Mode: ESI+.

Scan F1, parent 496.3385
89.0614=4% | 104.1072=5% = C5H14NO+ | 124.9992=3% = C2H6O4P+ | 133.0863=2% | 177.1112=2% | 184.0727=25% = C5H15NO4P+ | 283.1751=25% | 332.2869=2% | 419.3506=2% | 443.3964=3% | 461.3931=2% | 478.3294=12% = C24H49NO6P+ (loss of H2O) | 479.3991=8% | 496.3384=100% = C24H51NO7P+ precursor
Annotation?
Fragments are those of a lysophosphatidylcholine. Mass fits LPC 16:0, C24H50NO7P, as [M+H]+. Retention 220 s.

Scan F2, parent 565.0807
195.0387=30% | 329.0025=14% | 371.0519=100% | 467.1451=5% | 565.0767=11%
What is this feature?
Unassigned. Retention 230 s.

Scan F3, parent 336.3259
55.0571=3% | 67.0568=3% | 69.0719=5% | 81.0716=5% | 83.0868=4% | 95.0866=7% = C7H11+ | 97.1022=4% = C7H13+ | 109.1019=5% = C8H13+ | 121.1012=3% = C9H13+ | 123.1175=4% = C9H15+ | 135.1169=3% = C10H15+ | 301.2892=17% = C22H37+ (loss of H2O + NH3) | 319.2995=60% = C22H39O+ (loss of NH3) | 336.3267=100% = C22H42NO+ precursor
Which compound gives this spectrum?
Composition C22H42NO+; not identified further. Confidence 0.99. Retention 235 s.

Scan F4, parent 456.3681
127.0759=5% = C7H11O2+ | 315.3045=21% = C23H39+ | 317.3203=7% = C23H41+ | 333.3150=44% = C23H41O+ | 335.3307=7% = C23H43O+ | 351.3258=57% = C23H43O2+ | 361.3100=16% = C24H41O2+ (loss of C2H9NO3) | 379.3202=10% = C24H43O3+ (loss of C2H7NO2) | 395.3520=8% = C25H47O3+ (loss of CH3NO2) | 421.3318=9% = C26H45O4+ (loss of H2O + NH3) | 439.3412=100% = C26H47O5+ (loss of NH3) | 456.3686=38% = C26H50NO5+ precursor
What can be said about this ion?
Likely formula C26H46O5 ([M+NH4]+, ion C26H50NO5+). Confidence 0.99. Retention 246 s.
Ranked candidates for C26H46O5 [M+NH4]+: CCCCCCCCCCCCCCCCCC=C1CC(CO)(COC(C)=O)OC1=O, p=46%; other, p=54%

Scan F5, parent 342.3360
71.0873=6% | 149.1319=6% = C11H17+ | 163.1487=6% = C12H19+ | 185.1534=5% = C11H21O2+ | 199.1687=6% = C12H23O2+ | 213.1846=6% = C13H25O2+ | 227.2002=9% = C14H27O2+ | 241.2175=7% = C15H29O2+ | 255.2317=6% = C16H31O2+ (loss of C5H13N) | 269.2479=6% = C17H33O2+ (loss of C4H11N) | 289.2887=7% = C21H37+ (loss of 2 H2O + NH3) | 307.3017=17% = C21H39O+ (loss of H2O + NH3) | 325.3099=100% = C21H41O2+ (loss of NH3) | 342.3349=35% = C21H44NO2+ precursor
What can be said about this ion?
Composition C21H44NO2+; not identified further. Confidence 0.98. Retention 251 s.
Ranked candidates for C21H40O2 [M+NH4]+: 10-[(1R,2S)-2-octylcyclopropyl]decanoic acid, CCCCCCCCC1CC1CCCCCCCCCC(=O)O, p=11%; CCCCCCC1CC1CCCCCCCCCCCC(=O)O (in silico), p=5%; other, p=84%

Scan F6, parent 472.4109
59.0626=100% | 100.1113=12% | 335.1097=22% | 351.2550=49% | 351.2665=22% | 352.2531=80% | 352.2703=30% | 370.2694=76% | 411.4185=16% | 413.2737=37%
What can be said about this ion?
No annotation. Retention 257 s.

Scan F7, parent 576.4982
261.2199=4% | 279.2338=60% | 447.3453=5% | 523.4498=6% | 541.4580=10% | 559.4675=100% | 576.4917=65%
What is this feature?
No annotation. Retention 259 s.

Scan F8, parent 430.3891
98.0971=1% = C6H12N+ | 116.1076=1% = C6H14NO+ | 156.1371=3% | 165.0902=1% = C10H13O2+ | 174.1488=14% = C9H20NO2+ | 297.2790=14% = C19H37O2+ | 311.2910=1% | 384.3313=1% | 395.3483=1% | 412.3778=2% = C25H50NO3+ (loss of H2O) | 413.3371=1% | 413.3600=1% | 430.3884=100% = C25H52NO4+ precursor
Identity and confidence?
Likely formula C25H51NO4 ([M+H]+, ion C25H52NO4+). Confidence 0.97. Retention 265 s.
Ranked candidates for C25H51NO4 [M+H]+: CCCCCCCCCCCCCCCC(=O)OC(C)CN(CC(C)O)CC(C)O (in silico), p=17%; other, p=83%

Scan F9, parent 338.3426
55.0573=3% | 57.0726=4% | 69.0717=5% | 81.0714=3% | 83.0870=5% | 95.0866=3% = C7H11+ | 97.1021=5% = C7H13+ | 109.1010=3% = C8H13+ | 121.1013=4% = C9H13+ | 135.1171=5% = C10H15+ | 149.1326=4% = C11H17+ | 303.3044=18% = C22H39+ (loss of H2O + NH3) | 321.3158=29% = C22H41O+ (loss of NH3) | 338.3420=100% = C22H44NO+ precursor
Best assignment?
Composition C22H44NO+; not identified further. Confidence 1.00. Retention 273 s.

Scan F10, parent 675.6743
303.3048=7% = C22H39+ | 321.3158=14% = C22H41O+ | 338.3423=100% = C22H44NO+ | 675.6754=24% = C44H87N2O2+ precursor
Identity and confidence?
Composition C44H87N2O2+; not identified further. Confidence 0.98. Retention 274 s.

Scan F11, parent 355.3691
57.0729=4% | 69.0719=6% | 83.0866=7% = C6H11+ | 97.1018=6% = C7H13+ | 121.1010=5% = C9H13+ | 135.1172=7% = C10H15+ | 149.1322=6% = C11H17+ | 303.3051=24% | 321.3153=39% | 338.3411=100% = C22H44NO+ (loss of NH3)
Annotation?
Tentative composition C22H47N2O+. Confidence 0.81. Retention 276 s.

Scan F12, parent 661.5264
184.0737=54% = C5H15NO4P+ | 661.5297=100% = C36H74N2O6P+ precursor
What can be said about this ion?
Level 3: SM 31:1;O2 | C36H73N2O6P | [M+H]+. Retention 291 s.

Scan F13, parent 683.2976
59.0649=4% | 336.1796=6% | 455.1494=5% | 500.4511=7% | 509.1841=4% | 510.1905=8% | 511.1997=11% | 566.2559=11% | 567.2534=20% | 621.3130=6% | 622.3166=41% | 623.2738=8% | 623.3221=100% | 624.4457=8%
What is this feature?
No confident match or formula. Retention 292 s.

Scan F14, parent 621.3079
215.1432=2% = C15H19O+ | 223.0520=9% = C11H12O3P+ | 271.2059=6% = C19H27O+ | 279.1150=8% = C15H20O3P+ | 335.1776=9% | 397.0603=3% = C17H19O7P2+ | 433.1528=3% = C19H31O7P2+ | 453.1233=14% = C21H27O7P2+ | 509.1861=44% = C25H35O7P2+ | 565.2481=28% = C29H43O7P2+ (loss of C4H8) | 621.3101=100% = C33H51O7P2+ precursor
What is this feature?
Likely formula C33H50O7P2 ([M+H]+, ion C33H51O7P2+). Class: Benzene and substituted derivatives. Confidence 0.95. Retention 296 s.
Ranked candidates for C33H50O7P2 [M+H]+: CC(C)(C)c1ccc(OP2OCC3(CO2)COP(=O)(Oc2ccc(C(C)(C)C)cc2C(C)(C)C)OC3)c(C(C)(C)C)c1, p=30%; CC(C)(C)c1ccc(OP2(=O)OCC3(CO2)COP(=O)(c2ccc(C(C)(C)C)cc2C(C)(C)C)OC3)c(C(C)(C)C)c1 (in silico), p=4%; other, p=66%

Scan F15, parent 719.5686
184.0732=46% = C5H15NO4P+ | 465.3434=18% = C23H50N2O5P+ | 701.5580=6% = C39H78N2O6P+ (loss of H2O) | 719.5688=100% = C39H80N2O7P+ precursor
Which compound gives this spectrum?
Likely formula C39H79N2O7P ([M+H]+, ion C39H80N2O7P+). Confidence 0.92. Retention 297 s.

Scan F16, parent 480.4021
125.0590=5% = C7H9O2+ | 127.0398=4% = C6H7O3+ | 137.0601=5% = C8H9O2+ | 167.0716=10% = C9H11O3+ | 337.3473=7% = C23H45O+ | 385.3484=10% = C27H45O+ (loss of C2H9NO3) | 399.3628=6% = C28H47O+ (loss of CH7NO3) | 403.3582=29% = C27H47O2+ (loss of C2H7NO2) | 417.3708=8% = C28H49O2+ (loss of CH5NO2) | 427.3575=11% = C29H47O2+ (loss of 2 H2O + NH3) | 445.3685=71% = C29H49O3+ (loss of H2O + NH3) | 463.3791=100% = C29H51O4+ (loss of NH3) | 480.4043=20% = C29H54NO4+ precursor
Annotation?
Likely formula C29H50O4 ([M+NH4]+, ion C29H54NO4+). Confidence 0.96. Retention 302 s.
Ranked candidates for C29H50O4 [M+NH4]+: CC1=C(CCC(C)(O)CCCC(C)CCCC(C)CCCC(C)C)C(=O)C2(C)OC2(C)C1=O, p=16%; Alpha-Tocospiro A, CC(=O)C1(O)C(C)=C(C)C(=O)C12CCC(C)(CCCC(C)CCCC(C)CCCC(C)C)O2, p=15%; CC1=C(C)C(=O)C2(CCC(C)(O)CCCC(C)CCCC(C)CCCC(C)C)OC2(C)C1=O, p=10%; CC1=C2CCC(C)(CCCC(C)CCCC(C)CCCC(C)C)OC23OC3(C)C(C)(O)C1=O, p=7%; CC(=O)C12OC(C)(CCCC(C)CCCC(C)CCCC(C)C)CCC1(O)C(=O)C(C)=C2C, p=5%; other, p=47%

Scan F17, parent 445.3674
137.0598=3% = C8H9O2+ | 139.0751=4% = C8H11O2+ | 165.0930=4% | 177.0915=5% = C11H13O2+ | 291.2322=4% = C19H31O2+ | 305.2105=3% = C19H29O3+ | 307.3012=5% = C21H39O+ | 385.3523=7% | 399.3653=7% = C28H47O+ (loss of CH2O2) | 403.3578=8% = C27H47O2+ (loss of C2H2O) | 417.3748=16% = C28H49O2+ (loss of CO) | 427.3616=11% | 428.3680=5% = C29H48O2+• | 445.3690=100% = C29H49O3+ precursor
Best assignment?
Composition C29H49O3+; not identified further. Confidence 0.97. Retention 303 s.
Ranked candidates for C29H48O3 [M+H]+: CC(=O)Oc1cc(C)c2c(c1)CCC(C)(CCCC(C)CCCC(C)CCCC(C)C)O2, p=10%; CC(=CCC1=C(C)C(=O)C2(C)OC2(C)C1=O)CCCC(C)CCCC(C)CCCC(C)C, p=4%; other, p=86%

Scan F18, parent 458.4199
98.1003=1% | 116.1054=1% | 156.1394=2% = C9H18NO+ | 174.1487=13% = C9H20NO2+ | 325.3113=15% = C21H41O2+ | 398.2548=1% | 398.3421=1% | 405.2960=1% | 423.3908=2% | 440.4146=3% | 441.3210=1% | 441.3963=2% = C27H53O4+ (loss of NH3) | 458.4192=100% = C27H56NO4+ precursor
What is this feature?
Likely formula C27H55NO4 ([M+H]+, ion C27H56NO4+). Confidence 0.92. Retention 311 s.
Ranked candidates for C27H55NO4 [M+H]+: CCCCCCCCCCCCCCCCCC(=O)OC(C)CN(CC(C)O)CC(C)O (in silico), p=10%; other, p=90%

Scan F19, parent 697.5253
514.4589=25% = C32H61NNaO2+ | 638.4518=38% = C34H66NNaO6P+ (loss of C3H9N) | 697.5253=100% = C37H75N2NaO6P+ precursor
Best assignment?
[M+Na]+ of SM 32:1;O2, C37H75N2O6P. Confidence 0.96. Retention 312 s.

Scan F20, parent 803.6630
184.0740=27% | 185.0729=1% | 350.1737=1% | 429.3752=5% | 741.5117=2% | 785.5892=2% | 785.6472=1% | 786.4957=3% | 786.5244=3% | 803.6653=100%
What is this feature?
No annotation. Retention 330 s.

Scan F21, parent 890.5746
327.2891=6% = C20H39O3+ | 613.5179=100% = C40H69O4+ | 873.5469=14% = C46H82O13P+ (loss of NH3) | 890.5768=14% = C46H85NO13P+ precursor
Annotation?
Likely formula C46H81O13P ([M+NH4]+, ion C46H85NO13P+). Class: Glycerophospholipids. Confidence 0.99. Retention 338 s.

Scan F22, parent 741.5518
184.0752=2% = C12H10NO+ | 558.4902=18% | 682.4796=32% = C36H70NNaO7P+ (loss of C3H9N) | 693.4529=2% | 730.5432=4% | 741.5538=100% = C39H79N2NaO7P+ precursor
What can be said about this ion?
Likely formula C39H79N2O7P ([M+Na]+, ion C39H79N2NaO7P+). Class: Sphingolipids. Confidence 0.96. Retention 342 s.

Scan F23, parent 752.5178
146.9821=2% = C2H5NaO4P+ | 184.0754=1% = C12H10NO+ | 547.4730=3% | 569.4547=13% | 573.5292=1% | 693.4446=15% = C37H67NaO8P+ (loss of C3H9N) | 735.4637=1% | 752.5202=100% = C40H76NNaO8P+ precursor
Best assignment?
Likely formula C40H76NO8P ([M+Na]+, ion C40H76NNaO8P+). Confidence 0.98. Retention 344 s.

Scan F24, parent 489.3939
131.0869=6% | 149.0978=5% | 165.0922=5% = C10H13O2+ | 177.0903=15% = C11H13O2+ | 191.1427=5% = C13H19O+ | 373.3118=5% = C25H41O2+ | 411.3590=4% | 429.3736=90% = C29H49O2+ (loss of C2H4O2) | 489.3960=100% = C31H53O4+ precursor
What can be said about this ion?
Composition C31H53O4+; not identified further. Confidence 0.98. Retention 346 s.

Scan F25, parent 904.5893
341.3055=6% = C21H41O3+ | 627.5342=100% = C41H71O4+ | 887.5650=14% = C47H84O13P+ (loss of NH3) | 904.5912=11% = C47H87NO13P+ precursor
What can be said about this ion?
Likely formula C47H83O13P ([M+NH4]+, ion C47H87NO13P+). Class: Glycerophospholipids. Confidence 0.99. Retention 354 s.

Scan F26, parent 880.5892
603.5354=100% = C39H71O4+ | 845.6221=5% | 863.5672=12% = C45H84O13P+ (loss of NH3) | 880.5882=13% = C45H87NO13P+ precursor
Which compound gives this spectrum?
Fragments are those of a phosphatidylinositol. Mass fits PI 36:2, C45H83O13P, as [M+NH4]+. Sum composition; the individual chains are not resolved. Retention 355 s.

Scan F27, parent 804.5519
146.9827=1% = C2H5NaO4P+ | 184.0742=2% | 599.4999=2% | 621.4850=12% | 745.4779=13% = C41H71NaO8P+ (loss of C3H9N) | 745.5577=1% | 746.5599=3% | 801.9703=1% | 804.5512=100% = C44H80NNaO8P+ precursor
What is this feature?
Likely formula C44H80NO8P ([M+Na]+, ion C44H80NNaO8P+). Class: Glycerophospholipids. Confidence 0.91. Retention 365 s.

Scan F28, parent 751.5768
184.0738=3% | 568.5063=19% | 692.5010=25% = C38H72NNaO6P+ (loss of C3H9N) | 751.5715=100% = C41H81N2NaO6P+ precursor
Identity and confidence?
[M+Na]+ of SM 36:2;O2, C41H81N2O6P. Confidence 0.96. Retention 370 s.

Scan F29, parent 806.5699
86.0983=2% | 125.0011=4% = C2H6O4P+ | 184.0738=31% = C5H15NO4P+ | 184.8515=2% | 184.9634=2% | 185.0687=2% | 185.1695=1% | 496.3403=3% | 550.3295=1% = C30H49NO6P+ | 803.9802=9% | 806.5670=100% = C46H81NO8P+ precursor
What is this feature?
Lipid: PC 38:6 (C46H80NO8P, [M+H]+). Sum composition; the individual chains are not resolved. Retention 373 s.

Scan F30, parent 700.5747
264.2700=47% = C18H34N+ | 282.2808=5% = C18H36NO+ | 502.4980=14% = C34H64NO+ | 520.5089=52% = C34H66NO2+ | 538.5190=5% = C34H68NO3+ | 682.5609=100% = C40H76NO7+ (loss of H2O) | 700.5737=38% = C40H78NO8+ precursor
Annotation?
Head-group and chain ions give hexosylceramide: HexCer 18:1;O2/16:0, C40H77NO8, [M+H]+. Retention 374 s.

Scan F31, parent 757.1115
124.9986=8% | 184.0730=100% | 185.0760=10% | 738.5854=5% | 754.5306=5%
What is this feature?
No confident match or formula. Retention 382 s.

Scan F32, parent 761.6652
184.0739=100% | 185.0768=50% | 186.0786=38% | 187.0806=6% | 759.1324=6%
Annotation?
No annotation. Retention 382 s.

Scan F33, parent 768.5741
184.0739=5% | 579.5335=100% = C37H71O4+ | 751.5488=6% = C40H80O10P+ (loss of NH3) | 758.5705=6% | 759.5730=13% | 760.5745=11% | 761.5789=5% | 768.5782=8% = C40H83NO10P+ precursor
Annotation?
PG 34:0, C40H79O10P, [M+NH4]+; phosphatidylglycerol (or its isomer BMP) by its class-specific fragments. Only the total of carbons and double bonds is known. Retention 383 s.

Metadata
Species: Homo sapiens
Material: fasted plasma
Method: positive mode QTOF
Clinical group: bipolar disorder (type I)
Dataset: Metabolomics Workbench ST000664 - GNPS - Nutritional Psychiatric Illness Studies
MassIVE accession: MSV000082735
